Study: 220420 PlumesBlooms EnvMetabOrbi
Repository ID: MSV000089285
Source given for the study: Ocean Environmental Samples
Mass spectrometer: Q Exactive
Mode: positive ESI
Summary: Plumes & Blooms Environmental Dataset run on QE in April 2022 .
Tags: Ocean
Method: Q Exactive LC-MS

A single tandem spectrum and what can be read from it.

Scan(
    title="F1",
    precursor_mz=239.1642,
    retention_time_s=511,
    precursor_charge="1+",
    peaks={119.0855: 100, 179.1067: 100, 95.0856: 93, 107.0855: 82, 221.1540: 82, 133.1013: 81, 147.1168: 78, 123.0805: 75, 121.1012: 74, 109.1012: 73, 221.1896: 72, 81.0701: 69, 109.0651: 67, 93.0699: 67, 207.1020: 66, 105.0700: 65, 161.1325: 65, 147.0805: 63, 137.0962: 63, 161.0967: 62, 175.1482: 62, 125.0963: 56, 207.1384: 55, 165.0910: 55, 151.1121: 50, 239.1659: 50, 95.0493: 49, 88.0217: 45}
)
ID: The ion is C14H23O3+. (p = 1.00).
Peak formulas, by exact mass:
m/z 239.1659 C14H23O3+ precursor
m/z 221.1540 C14H21O2+ loss of H2O
m/z 207.1384 C13H19O2+ loss of CH4O
m/z 179.1067 C11H15O2+ loss of C3H8O
m/z 175.1482 C13H19+ loss of CH2O2 + H2O
m/z 165.0910 C10H13O2+ loss of C4H10O
m/z 161.1325 C12H17+ loss of C2H6O3
m/z 161.0967 C11H13O+ loss of C3H10O2
m/z 151.1121 C10H15O+ loss of C4H8O2
m/z 147.1168 C11H15+ loss of C3H8O3
m/z 137.0962 C9H13O+ loss of C5H10O2
m/z 125.0963 C8H13O+ loss of C6H10O2
m/z 123.0805 C8H11O+ loss of C6H12O2
m/z 121.1012 C9H13+ loss of C5H10O3
m/z 119.0855 C9H11+ loss of C5H12O3
m/z 109.1012 C8H13+ loss of C6H10O3
m/z 109.0651 C7H9O+ loss of C7H14O2
m/z 107.0855 C8H11+ loss of C6H12O3
m/z 105.0700 C8H9+ loss of C6H14O3
m/z 95.0856 C7H11+ loss of C7H12O3
m/z 95.0493 C6H7O+ loss of C8H16O2
m/z 93.0699 C7H9+ loss of C7H14O3
m/z 81.0701 C6H9+ loss of C8H14O3
